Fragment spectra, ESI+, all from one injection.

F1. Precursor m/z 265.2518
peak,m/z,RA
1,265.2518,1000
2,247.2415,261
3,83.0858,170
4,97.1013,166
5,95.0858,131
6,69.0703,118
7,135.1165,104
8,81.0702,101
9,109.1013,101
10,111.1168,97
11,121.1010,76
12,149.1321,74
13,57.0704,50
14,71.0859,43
C18H34O2, seen as [M+H-H2O]+: FA 18:1. The chain is known only by its carbons and double bonds. Eluted at 19.1 min.
Peak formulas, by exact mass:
  265.2518 = C18H33O+ precursor
  247.2415 = C18H31+ loss of H2O
  149.1321 = C11H17+
  135.1165 = C10H15+
  121.1010 = C9H13+
  111.1168 = C8H15+
  109.1013 = C8H13+
  97.1013 = C7H13+
  95.0858 = C7H11+
  83.0858 = C6H11+
  81.0702 = C6H9+
  71.0859 = C5H11+
  69.0703 = C5H9+
  57.0704 = C4H9+

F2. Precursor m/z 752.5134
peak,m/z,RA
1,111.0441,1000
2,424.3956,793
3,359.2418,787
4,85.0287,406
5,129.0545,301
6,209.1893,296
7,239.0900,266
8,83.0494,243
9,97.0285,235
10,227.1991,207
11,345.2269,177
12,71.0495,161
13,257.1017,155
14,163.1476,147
Likely formula C38H70O13 ([M+NH4]+, ion C38H74NO13+). Eluted at 19.7 min.
Peak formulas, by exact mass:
  359.2418 = C19H35O6+
  345.2269 = C18H33O6+
  257.1017 = C12H17O6+
  239.0900 = C12H15O5+
  209.1893 = C14H25O+
  163.1476 = C12H19+
  129.0545 = C6H9O3+
  111.0441 = C6H7O2+
  97.0285 = C5H5O2+
  85.0287 = C4H5O2+
  83.0494 = C5H7O+
  71.0495 = C4H7O+

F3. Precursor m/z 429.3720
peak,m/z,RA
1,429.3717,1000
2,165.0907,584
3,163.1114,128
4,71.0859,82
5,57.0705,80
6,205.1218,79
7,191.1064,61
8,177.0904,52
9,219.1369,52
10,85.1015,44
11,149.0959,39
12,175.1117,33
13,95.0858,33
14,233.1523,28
Composition C29H49O2+; not identified further. Class: Prenol lipids. Eluted at 18.2 min.
Peak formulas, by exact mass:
  429.3717 = C29H49O2+ precursor
  233.1523 = C15H21O2+
  219.1369 = C14H19O2+
  205.1218 = C13H17O2+
  191.1064 = C12H15O2+
  177.0904 = C11H13O2+
  175.1117 = C12H15O+
  165.0907 = C10H13O2+
  163.1114 = C11H15O+
  149.0959 = C10H13O+
  95.0858 = C7H11+
  85.1015 = C6H13+
  71.0859 = C5H11+
  57.0705 = C4H9+

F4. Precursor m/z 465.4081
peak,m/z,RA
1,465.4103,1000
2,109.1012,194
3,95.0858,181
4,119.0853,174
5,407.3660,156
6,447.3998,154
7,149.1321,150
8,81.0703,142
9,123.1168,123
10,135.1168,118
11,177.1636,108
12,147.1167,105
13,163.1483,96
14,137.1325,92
Ion formula probably C33H53O+. This ion alone may not settle the call. Eluted at 19.4 min.
Peak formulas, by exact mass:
  465.4103 = C33H53O+ precursor
  407.3660 = C30H47+ loss of C3H6O
  177.1636 = C13H21+
  163.1483 = C12H19+
  149.1321 = C11H17+
  147.1167 = C11H15+
  137.1325 = C10H17+
  135.1168 = C10H15+
  123.1168 = C9H15+
  119.0853 = C9H11+
  109.1012 = C8H13+
  95.0858 = C7H11+
  81.0703 = C6H9+

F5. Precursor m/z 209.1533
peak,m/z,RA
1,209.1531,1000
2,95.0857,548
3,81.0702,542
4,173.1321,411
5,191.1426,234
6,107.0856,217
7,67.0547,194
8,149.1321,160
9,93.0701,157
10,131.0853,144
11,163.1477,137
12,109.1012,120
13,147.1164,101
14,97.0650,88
Composition C13H21O2+; not identified further. Eluted at 19.6 min.
Peak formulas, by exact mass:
  209.1531 = C13H21O2+ precursor
  191.1426 = C13H19O+ loss of H2O
  173.1321 = C13H17+ loss of 2 H2O
  163.1477 = C12H19+ loss of CH2O2
  149.1321 = C11H17+ loss of C2H4O2
  147.1164 = C11H15+ loss of C2H6O2
  131.0853 = C10H11+ loss of C3H10O2
  109.1012 = C8H13+
  107.0856 = C8H11+
  97.0650 = C6H9O+
  95.0857 = C7H11+
  93.0701 = C7H9+
  81.0702 = C6H9+
  67.0547 = C5H7+

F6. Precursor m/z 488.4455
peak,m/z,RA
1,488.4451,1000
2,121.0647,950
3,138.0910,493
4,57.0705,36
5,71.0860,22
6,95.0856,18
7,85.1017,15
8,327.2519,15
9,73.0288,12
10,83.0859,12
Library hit: N-Tetracosanoyltyramine; C32H57NO2; [M+H]+; CCCCCCCCCCCCCCCCCCCCCCCC(=O)NCCc1ccc(O)cc1. Chain, branch and double-bond positions are not determined. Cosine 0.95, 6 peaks. Eluted at 20.2 min.
Peak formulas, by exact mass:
  488.4451 = C32H58NO2+ precursor
  138.0910 = C8H12NO+
  121.0647 = C8H9O+
  95.0856 = C7H11+
  85.1017 = C6H13+
  71.0860 = C5H11+
  57.0705 = C4H9+

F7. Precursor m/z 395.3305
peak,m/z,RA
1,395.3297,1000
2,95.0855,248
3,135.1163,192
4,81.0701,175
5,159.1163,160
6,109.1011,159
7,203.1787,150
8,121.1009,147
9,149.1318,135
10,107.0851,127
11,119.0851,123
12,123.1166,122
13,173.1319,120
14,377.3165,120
Composition C28H43O+; not identified further. Eluted at 19.5 min.
Peak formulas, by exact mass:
  395.3297 = C28H43O+ precursor
  203.1787 = C15H23+
  173.1319 = C13H17+
  159.1163 = C12H15+
  149.1318 = C11H17+
  135.1163 = C10H15+
  123.1166 = C9H15+
  121.1009 = C9H13+
  119.0851 = C9H11+
  109.1011 = C8H13+
  107.0851 = C8H11+
  95.0855 = C7H11+
  81.0701 = C6H9+

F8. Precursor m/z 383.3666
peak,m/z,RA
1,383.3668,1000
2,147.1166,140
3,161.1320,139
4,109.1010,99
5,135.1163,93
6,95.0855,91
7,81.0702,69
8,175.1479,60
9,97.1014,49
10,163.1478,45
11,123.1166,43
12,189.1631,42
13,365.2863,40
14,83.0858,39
Composition C28H47+; not identified further. Class: Steroids and steroid derivatives. Eluted at 18.3 min.
Peak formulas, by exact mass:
  383.3668 = C28H47+ precursor
  189.1631 = C14H21+
  175.1479 = C13H19+
  163.1478 = C12H19+
  161.1320 = C12H17+
  147.1166 = C11H15+
  135.1163 = C10H15+
  123.1166 = C9H15+
  109.1010 = C8H13+
  97.1014 = C7H13+
  95.0855 = C7H11+
  83.0858 = C6H11+
  81.0702 = C6H9+
Structure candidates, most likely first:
  Campesterol, CC(C)C(C)CCC(C)C1CCC2C3CC=C4CC(O)CCC4(C)C3CCC12C as [M+H-H2O]+: 26%
  6alpha-hydroxycampestanol, CC(C)C(C)CCC(C)C1CCC2C3CC(O)C4CC(O)CCC4(C)C3CCC12C as [M+H-2H2O]+: 4%
  not listed: 70%

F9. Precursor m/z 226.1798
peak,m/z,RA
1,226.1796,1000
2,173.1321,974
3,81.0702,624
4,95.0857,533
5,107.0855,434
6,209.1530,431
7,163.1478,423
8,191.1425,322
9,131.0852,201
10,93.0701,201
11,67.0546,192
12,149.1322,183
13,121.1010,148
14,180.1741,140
Composition C13H24NO2+; not identified further. Eluted at 19.8 min.
Peak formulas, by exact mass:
  226.1796 = C13H24NO2+ precursor
  209.1530 = C13H21O2+ loss of NH3
  191.1425 = C13H19O+ loss of H2O + NH3
  180.1741 = C12H22N+ loss of CH2O2
  173.1321 = C13H17+ loss of 2 H2O + NH3
  163.1478 = C12H19+ loss of CH5NO2
  149.1322 = C11H17+ loss of C2H7NO2
  131.0852 = C10H11+ loss of C3H13NO2
  121.1010 = C9H13+
  107.0855 = C8H11+
  95.0857 = C7H11+
  93.0701 = C7H9+
  81.0702 = C6H9+
  67.0546 = C5H7+

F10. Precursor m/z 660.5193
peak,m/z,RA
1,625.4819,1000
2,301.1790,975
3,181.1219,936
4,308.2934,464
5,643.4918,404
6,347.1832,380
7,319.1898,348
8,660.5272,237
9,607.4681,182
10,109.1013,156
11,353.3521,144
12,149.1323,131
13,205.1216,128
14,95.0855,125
Composition C40H70NO6+; not identified further. Eluted at 19.8 min.
Peak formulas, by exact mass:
  643.4918 = C40H67O6+ loss of NH3
  625.4819 = C40H65O5+ loss of H2O + NH3
  319.1898 = C19H27O4+
  308.2934 = C20H38NO+
  301.1790 = C19H25O3+
  205.1216 = C13H17O2+
  181.1219 = C11H17O2+
  149.1323 = C11H17+
  109.1013 = C8H13+
  95.0855 = C7H11+

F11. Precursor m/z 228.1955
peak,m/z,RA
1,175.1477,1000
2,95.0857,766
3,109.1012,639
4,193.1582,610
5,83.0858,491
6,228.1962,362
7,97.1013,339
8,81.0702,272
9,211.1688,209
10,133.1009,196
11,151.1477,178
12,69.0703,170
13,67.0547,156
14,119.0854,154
Composition C13H26NO2+; not identified further. Eluted at 19.8 min.
Peak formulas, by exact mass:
  228.1962 = C13H26NO2+ precursor
  211.1688 = C13H23O2+ loss of NH3
  193.1582 = C13H21O+ loss of H2O + NH3
  175.1477 = C13H19+ loss of 2 H2O + NH3
  151.1477 = C11H19+ loss of C2H7NO2
  133.1009 = C10H13+ loss of C3H13NO2
  119.0854 = C9H11+
  109.1012 = C8H13+
  97.1013 = C7H13+
  95.0857 = C7H11+
  83.0858 = C6H11+
  81.0702 = C6H9+
  69.0703 = C5H9+
  67.0547 = C5H7+

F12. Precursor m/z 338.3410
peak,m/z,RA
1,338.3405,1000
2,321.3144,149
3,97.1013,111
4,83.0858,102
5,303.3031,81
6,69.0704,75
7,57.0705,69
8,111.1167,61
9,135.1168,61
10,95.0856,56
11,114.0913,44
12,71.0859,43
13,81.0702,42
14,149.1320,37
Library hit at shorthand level: FA 22:1 amide | C22H43NO | [M+H]+. Class: fatty acid amide. Eluted at 18.3 min.
Peak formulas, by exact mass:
  338.3405 = C22H44NO+ precursor
  321.3144 = C22H41O+ loss of NH3
  303.3031 = C22H39+ loss of H2O + NH3
  149.1320 = C11H17+
  135.1168 = C10H15+
  114.0913 = C6H12NO+
  111.1167 = C8H15+
  97.1013 = C7H13+
  95.0856 = C7H11+
  83.0858 = C6H11+
  81.0702 = C6H9+
  71.0859 = C5H11+
  69.0704 = C5H9+
  57.0705 = C4H9+

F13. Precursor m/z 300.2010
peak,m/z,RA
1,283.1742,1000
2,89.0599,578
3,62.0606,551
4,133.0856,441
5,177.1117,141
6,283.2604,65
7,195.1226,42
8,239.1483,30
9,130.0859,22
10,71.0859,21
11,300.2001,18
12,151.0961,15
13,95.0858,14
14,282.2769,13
Composition C12H30NO7+; not identified further. Class: Organooxygen compounds. Eluted at 18.1 min.
Peak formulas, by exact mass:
  300.2001 = C12H30NO7+ precursor
  283.1742 = C12H27O7+ loss of NH3
  195.1226 = C8H19O5+
  133.0856 = C6H13O3+
  89.0599 = C4H9O2+

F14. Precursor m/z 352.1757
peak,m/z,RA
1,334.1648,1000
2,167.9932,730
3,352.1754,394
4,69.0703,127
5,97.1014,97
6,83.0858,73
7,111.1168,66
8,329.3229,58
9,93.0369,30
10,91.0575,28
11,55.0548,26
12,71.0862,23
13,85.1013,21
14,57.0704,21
Likely formula C19H29NOS2 ([M+H]+, ion C19H30NOS2+). Class: Benzothiazoles. Eluted at 19.4 min.
Peak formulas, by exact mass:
  352.1754 = C19H30NOS2+ precursor
  334.1648 = C19H28NS2+ loss of H2O
  167.9932 = C7H6NS2+
  111.1168 = C8H15+
  97.1014 = C7H13+
  83.0858 = C6H11+
  69.0703 = C5H9+
Structure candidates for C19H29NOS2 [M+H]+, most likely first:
  1-(1,3-benzothiazol-2-ylsulfanyl)dodecan-2-ol, CCCCCCCCCCC(O)CSc1nc2ccccc2s1: 47%
  CCCCCCCCCC(C)(O)CSc1nc2ccccc2s1 (in silico): 3%
  not listed: 50%

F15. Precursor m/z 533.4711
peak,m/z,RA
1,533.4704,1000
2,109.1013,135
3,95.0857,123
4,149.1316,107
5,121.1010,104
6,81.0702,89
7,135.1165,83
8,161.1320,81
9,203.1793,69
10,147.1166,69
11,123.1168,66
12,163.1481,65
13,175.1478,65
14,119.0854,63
The ion is best explained as C38H61O+. Eluted at 18.8 min.
Peak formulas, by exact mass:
  533.4704 = C38H61O+ precursor
  203.1793 = C15H23+
  175.1478 = C13H19+
  163.1481 = C12H19+
  161.1320 = C12H17+
  149.1316 = C11H17+
  147.1166 = C11H15+
  135.1165 = C10H15+
  123.1168 = C9H15+
  121.1010 = C9H13+
  119.0854 = C9H11+
  109.1013 = C8H13+
  95.0857 = C7H11+
  81.0702 = C6H9+

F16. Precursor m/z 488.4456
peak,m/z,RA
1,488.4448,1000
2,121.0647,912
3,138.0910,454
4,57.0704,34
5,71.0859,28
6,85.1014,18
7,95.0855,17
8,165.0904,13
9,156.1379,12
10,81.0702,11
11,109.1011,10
N-Tetracosanoyltyramine, C32H57NO2, [M+H]+, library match (level 2). SMILES CCCCCCCCCCCCCCCCCCCCCCCC(=O)NCCc1ccc(O)cc1 Chain isomers are possible. (Benzenoids / Phenols). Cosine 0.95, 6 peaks. Eluted at 19.8 min.
Peak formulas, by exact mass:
  488.4448 = C32H58NO2+ precursor
  138.0910 = C8H12NO+
  121.0647 = C8H9O+
  95.0855 = C7H11+
  85.1014 = C6H13+
  71.0859 = C5H11+
  57.0704 = C4H9+

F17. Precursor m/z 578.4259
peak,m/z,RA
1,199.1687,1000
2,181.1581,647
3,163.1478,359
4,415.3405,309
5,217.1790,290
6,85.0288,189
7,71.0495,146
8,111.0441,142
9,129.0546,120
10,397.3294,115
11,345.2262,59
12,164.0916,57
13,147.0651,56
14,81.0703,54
Likely formula C30H56O9 ([M+NH4]+, ion C30H60NO9+). Class: Fatty Acyls. Eluted at 19.8 min.
Peak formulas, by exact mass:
  415.3405 = C24H47O5+
  397.3294 = C24H45O4+
  345.2262 = C18H33O6+
  217.1790 = C12H25O3+
  199.1687 = C12H23O2+
  181.1581 = C12H21O+
  164.0916 = C6H14NO4+
  163.1478 = C12H19+
  147.0651 = C6H11O4+
  129.0546 = C6H9O3+
  111.0441 = C6H7O2+
  85.0288 = C4H5O2+
  81.0703 = C6H9+
  71.0495 = C4H7O+
Structure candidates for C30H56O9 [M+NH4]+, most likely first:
  CCCCCCCCCC(CC(=O)O)OC(=O)CC(CCCCCCCCC)OC1OC(C)C(O)C(O)C1O: 27%
  not listed: 73%

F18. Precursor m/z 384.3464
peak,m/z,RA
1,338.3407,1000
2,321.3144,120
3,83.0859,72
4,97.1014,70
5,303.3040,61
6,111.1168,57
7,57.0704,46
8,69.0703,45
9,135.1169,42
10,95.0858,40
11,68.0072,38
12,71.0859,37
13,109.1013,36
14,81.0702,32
Likely formula C23H45NO3 ([M+H]+, ion C23H46NO3+). Eluted at 19.9 min.
Peak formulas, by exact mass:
  338.3407 = C22H44NO+ loss of CH2O2
  321.3144 = C22H41O+ loss of CH5NO2
  303.3040 = C22H39+ loss of CH7NO3
  135.1169 = C10H15+
  111.1168 = C8H15+
  97.1014 = C7H13+
  83.0859 = C6H11+
  69.0703 = C5H9+
  57.0704 = C4H9+

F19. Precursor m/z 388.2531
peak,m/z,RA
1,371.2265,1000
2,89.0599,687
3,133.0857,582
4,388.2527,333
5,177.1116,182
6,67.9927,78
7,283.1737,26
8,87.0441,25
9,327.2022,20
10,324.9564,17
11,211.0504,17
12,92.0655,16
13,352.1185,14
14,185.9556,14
Octaethylene glycol, OCCOCCOCCOCCOCCOCCOCCOCCO; C16H34O9, [M+NH4]+. No standard was run. Class: Organooxygen compounds. Eluted at 18.2 min.
Peak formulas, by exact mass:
  388.2527 = C16H38NO9+ precursor
  371.2265 = C16H35O9+ loss of NH3
  177.1116 = C8H17O4+ (*CCOCCOCCOCCO)
  133.0857 = C6H13O3+ (*CCOCCOCCO)
  89.0599 = C4H9O2+ (*CCOCCO)
Structure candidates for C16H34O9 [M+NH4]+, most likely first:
  Octaethylene glycol, OCCOCCOCCOCCOCCOCCOCCOCCO: 92%
  not listed: 8%

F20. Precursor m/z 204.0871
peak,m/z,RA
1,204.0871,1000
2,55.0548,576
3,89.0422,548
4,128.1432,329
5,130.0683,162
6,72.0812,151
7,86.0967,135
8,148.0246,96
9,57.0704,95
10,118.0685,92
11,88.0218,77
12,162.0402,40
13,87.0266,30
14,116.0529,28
Composition C9H18NS2+; not identified further. Eluted at 18.8 min.
Peak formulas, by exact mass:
  204.0871 = C9H18NS2+ precursor
  162.0402 = C6H12NS2+ loss of C3H6
  148.0246 = C5H10NS2+ loss of C4H8
  130.0683 = C6H12NS+ loss of C3H6S
  128.1432 = C8H18N+ loss of CS2
  118.0685 = C5H12NS+ loss of C4H6S
  116.0529 = C5H10NS+ loss of C4H8S
  89.0422 = C4H9S+
  88.0218 = C3H6NS+
  87.0266 = C4H7S+
  86.0967 = C5H12N+
  72.0812 = C4H10N+
  57.0704 = C4H9+
  55.0548 = C4H7+

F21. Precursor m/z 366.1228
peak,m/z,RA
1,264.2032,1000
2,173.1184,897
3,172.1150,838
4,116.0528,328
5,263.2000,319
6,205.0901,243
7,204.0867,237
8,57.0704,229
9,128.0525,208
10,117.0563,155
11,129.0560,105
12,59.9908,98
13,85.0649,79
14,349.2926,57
No confident match or formula. Eluted at 18.2 min.

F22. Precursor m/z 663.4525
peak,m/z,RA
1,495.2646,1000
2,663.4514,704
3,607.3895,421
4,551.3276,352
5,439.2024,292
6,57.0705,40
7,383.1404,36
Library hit: Tris(2,4-di-tert-butylphenyl)phosphate; C42H63O4P; [M+H]+; CC(C)(C)c1ccc(OP(=O)(Oc2ccc(C(C)(C)C)cc2C(C)(C)C)Oc2ccc(C(C)(C)C)cc2C(C)(C)C)c(C(C)(C)C)c1. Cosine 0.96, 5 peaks. Eluted at 19.4 min.
Peak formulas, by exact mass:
  663.4514 = C42H64O4P+ precursor
  607.3895 = C38H56O4P+ loss of C4H8
  551.3276 = C34H48O4P+
  495.2646 = C30H40O4P+
  439.2024 = C26H32O4P+
  383.1404 = C22H24O4P+

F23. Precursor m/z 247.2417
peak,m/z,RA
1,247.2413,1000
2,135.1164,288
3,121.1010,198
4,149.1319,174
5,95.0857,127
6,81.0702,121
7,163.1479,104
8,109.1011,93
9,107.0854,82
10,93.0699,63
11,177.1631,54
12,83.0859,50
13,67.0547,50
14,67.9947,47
Composition C18H31+; not identified further. Eluted at 19.1 min.
Peak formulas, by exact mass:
  247.2413 = C18H31+ precursor
  177.1631 = C13H21+ loss of C5H10
  163.1479 = C12H19+ loss of C6H12
  149.1319 = C11H17+ loss of C7H14
  135.1164 = C10H15+
  121.1010 = C9H13+
  109.1011 = C8H13+
  107.0854 = C8H11+
  95.0857 = C7H11+
  93.0699 = C7H9+
  83.0859 = C6H11+
  81.0702 = C6H9+
  67.0547 = C5H7+

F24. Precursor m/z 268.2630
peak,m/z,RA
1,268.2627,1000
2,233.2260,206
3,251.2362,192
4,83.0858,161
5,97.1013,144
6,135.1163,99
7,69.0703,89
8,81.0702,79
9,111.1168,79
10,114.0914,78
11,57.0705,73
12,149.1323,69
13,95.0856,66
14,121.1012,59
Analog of FA 18:1 amide; mass difference -14.0157, -CH2. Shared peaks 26, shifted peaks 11. So [M+H]+ of C17H33NO. Most simply one CH2 fewer (demethylated form or lower homolog), position undetermined. Eluted at 18.3 min.
Peak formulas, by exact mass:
  268.2627 = C17H34NO+ precursor
  251.2362 = C17H31O+ loss of NH3
  233.2260 = C17H29+ loss of H2O + NH3
  135.1163 = C10H15+
  121.1012 = C9H13+
  114.0914 = C6H12NO+
  111.1168 = C8H15+
  97.1013 = C7H13+
  95.0856 = C7H11+
  83.0858 = C6H11+
  81.0702 = C6H9+
  69.0703 = C5H9+
  57.0705 = C4H9+

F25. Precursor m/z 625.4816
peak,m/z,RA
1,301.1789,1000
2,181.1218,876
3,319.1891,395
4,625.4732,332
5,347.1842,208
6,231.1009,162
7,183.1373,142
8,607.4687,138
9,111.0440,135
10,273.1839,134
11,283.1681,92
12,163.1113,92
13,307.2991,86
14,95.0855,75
Ion formula probably C40H65O5+. Eluted at 19.9 min.
Peak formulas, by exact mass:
  347.1842 = C20H27O5+
  319.1891 = C19H27O4+
  307.2991 = C21H39O+
  301.1789 = C19H25O3+
  283.1681 = C19H23O2+
  273.1839 = C18H25O2+
  231.1009 = C14H15O3+
  183.1373 = C11H19O2+
  181.1218 = C11H17O2+
  163.1113 = C11H15O+
  111.0440 = C6H7O2+
  95.0855 = C7H11+

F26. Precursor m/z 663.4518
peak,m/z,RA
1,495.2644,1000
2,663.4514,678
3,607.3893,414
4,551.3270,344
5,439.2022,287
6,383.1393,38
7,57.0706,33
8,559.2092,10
Level 2: Tris(2,4-di-tert-butylphenyl)phosphate | C42H63O4P | [M+H]+ | CC(C)(C)c1ccc(OP(=O)(Oc2ccc(C(C)(C)C)cc2C(C)(C)C)Oc2ccc(C(C)(C)C)cc2C(C)(C)C)c(C(C)(C)C)c1. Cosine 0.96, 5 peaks. Eluted at 18.7 min.
Peak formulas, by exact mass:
  663.4514 = C42H64O4P+ precursor
  607.3893 = C38H56O4P+ loss of C4H8
  551.3270 = C34H48O4P+
  495.2644 = C30H40O4P+
  439.2022 = C26H32O4P+
  383.1393 = C22H24O4P+

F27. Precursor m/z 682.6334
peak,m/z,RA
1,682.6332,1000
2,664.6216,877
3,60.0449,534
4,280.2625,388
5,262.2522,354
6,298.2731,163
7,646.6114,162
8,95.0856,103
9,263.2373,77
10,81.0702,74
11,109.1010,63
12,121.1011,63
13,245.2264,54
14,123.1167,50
Likely formula C42H83NO5 ([M+H]+, ion C42H84NO5+). Eluted at 20.4 min.
Peak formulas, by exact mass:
  682.6332 = C42H84NO5+ precursor
  664.6216 = C42H82NO4+ loss of H2O
  646.6114 = C42H80NO3+ loss of 2 H2O
  298.2731 = C18H36NO2+
  280.2625 = C18H34NO+
  263.2373 = C18H31O+
  262.2522 = C18H32N+
  245.2264 = C18H29+
  123.1167 = C9H15+
  121.1011 = C9H13+
  109.1010 = C8H13+
  95.0856 = C7H11+
  81.0702 = C6H9+
  60.0449 = C2H6NO+

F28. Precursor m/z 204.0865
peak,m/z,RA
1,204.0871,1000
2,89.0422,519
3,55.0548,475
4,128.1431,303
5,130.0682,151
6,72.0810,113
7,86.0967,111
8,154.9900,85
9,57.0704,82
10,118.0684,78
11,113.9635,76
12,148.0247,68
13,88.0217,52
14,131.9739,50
Composition C9H18NS2+; not identified further. Eluted at 20.3 min.
Peak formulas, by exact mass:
  204.0871 = C9H18NS2+ precursor
  148.0247 = C5H10NS2+ loss of C4H8
  130.0682 = C6H12NS+ loss of C3H6S
  128.1431 = C8H18N+ loss of CS2
  118.0684 = C5H12NS+ loss of C4H6S
  89.0422 = C4H9S+
  88.0217 = C3H6NS+
  86.0967 = C5H12N+
  72.0810 = C4H10N+
  57.0704 = C4H9+
  55.0548 = C4H7+

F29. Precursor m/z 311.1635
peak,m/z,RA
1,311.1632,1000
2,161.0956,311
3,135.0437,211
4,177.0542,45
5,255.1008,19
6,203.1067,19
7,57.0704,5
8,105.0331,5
Level 2: Avobenzone | C20H22O3 | [M+H]+ | O=C(CC(=O)c1ccc(OC)cc1)c1ccc(C(C)(C)C)cc1 A positional isomer or stereoisomer could give the same spectrum. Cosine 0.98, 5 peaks. Eluted at 18.3 min.
Peak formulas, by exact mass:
  311.1632 = C20H23O3+ precursor
  255.1008 = C16H15O3+ (*c1ccc(C(=O)CC(=O)c2ccc(OC)cc2)cc1)
  203.1067 = C13H15O2+ (*C(=O)CC(=O)c1ccc(C(C)(C)C)cc1)
  177.0542 = C10H9O3+ (*C(=O)CC(=O)c1ccc(OC)cc1)
  161.0956 = C11H13O+ (*C(=O)c1ccc(C(C)(C)C)cc1)
  135.0437 = C8H7O2+ methylenedioxybenzyl or methoxybenzoyl

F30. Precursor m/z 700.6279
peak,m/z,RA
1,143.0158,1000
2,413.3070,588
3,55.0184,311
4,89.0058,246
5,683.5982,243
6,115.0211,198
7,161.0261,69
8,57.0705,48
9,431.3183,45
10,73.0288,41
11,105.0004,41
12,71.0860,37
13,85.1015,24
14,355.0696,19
Unassigned. Eluted at 19.9 min.

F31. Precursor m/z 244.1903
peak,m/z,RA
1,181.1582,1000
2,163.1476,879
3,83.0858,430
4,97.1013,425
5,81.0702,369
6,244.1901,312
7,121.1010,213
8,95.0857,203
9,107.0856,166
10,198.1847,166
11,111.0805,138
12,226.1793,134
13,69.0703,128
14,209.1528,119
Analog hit: Brassylic acid | O=C(O)CCCCCCCCCCCC(=O)O | [M+H]+ | delta -0.9840 | +HN -O. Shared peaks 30, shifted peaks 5. Ion C13H26NO3+, neutral C13H25NO3. Likely change: O replaced by NH (such as acid to amide). The scaffold is a hypothesis. Eluted at 19.8 min.
Peak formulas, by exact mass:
  244.1901 = C13H26NO3+ precursor
  226.1793 = C13H24NO2+ loss of H2O
  209.1528 = C13H21O2+ loss of H2O + NH3
  198.1847 = C12H24NO+ loss of CH2O2
  181.1582 = C12H21O+ loss of CH5NO2
  163.1476 = C12H19+ loss of CH7NO3
  121.1010 = C9H13+
  111.0805 = C7H11O+
  107.0856 = C8H11+
  97.1013 = C7H13+
  95.0857 = C7H11+
  83.0858 = C6H11+
  81.0702 = C6H9+
  69.0703 = C5H9+

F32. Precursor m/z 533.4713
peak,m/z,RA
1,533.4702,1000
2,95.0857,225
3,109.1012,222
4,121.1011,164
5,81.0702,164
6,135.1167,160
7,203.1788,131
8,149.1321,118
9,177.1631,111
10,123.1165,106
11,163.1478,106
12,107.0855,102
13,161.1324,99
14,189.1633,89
Formula only (level 4): ion C38H61O+; adduct uncertain. Eluted at 19.4 min.
Peak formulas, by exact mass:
  533.4702 = C38H61O+ precursor
  203.1788 = C15H23+
  189.1633 = C14H21+
  177.1631 = C13H21+
  163.1478 = C12H19+
  161.1324 = C12H17+
  149.1321 = C11H17+
  135.1167 = C10H15+
  123.1165 = C9H15+
  121.1011 = C9H13+
  109.1012 = C8H13+
  107.0855 = C8H11+
  95.0857 = C7H11+
  81.0702 = C6H9+

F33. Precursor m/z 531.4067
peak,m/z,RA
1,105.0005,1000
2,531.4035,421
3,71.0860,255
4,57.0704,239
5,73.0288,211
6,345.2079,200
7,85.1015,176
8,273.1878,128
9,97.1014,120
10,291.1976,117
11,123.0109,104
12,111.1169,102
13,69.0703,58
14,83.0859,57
[M+H]+ of C30H58O5S; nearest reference CCCCCCCCCCCCOC(=O)CCSCCC(=O)OCCCCCCC(O)CCCCC, or a close isomer. The spectrum does not place double bonds or branches. (Organic acids and derivatives / Carboxylic acids and derivatives). Eluted at 20.1 min.
Peak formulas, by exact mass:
  531.4035 = C30H59O5S+ precursor
  345.2079 = C18H33O4S+
  291.1976 = C15H31O3S+
  273.1878 = C15H29O2S+
  123.0109 = C3H7O3S+
  111.1169 = C8H15+
  105.0005 = C3H5O2S+
  97.1014 = C7H13+
  85.1015 = C6H13+
  83.0859 = C6H11+
  73.0288 = C3H5O2+
  71.0860 = C5H11+

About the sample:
Sample origin: Solanum
Instrument: Q Exactive Plus
Preparation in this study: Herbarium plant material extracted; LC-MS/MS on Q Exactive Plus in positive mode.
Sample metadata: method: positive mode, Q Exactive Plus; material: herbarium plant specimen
Project: RFA Herbarium Solanum samples 2018
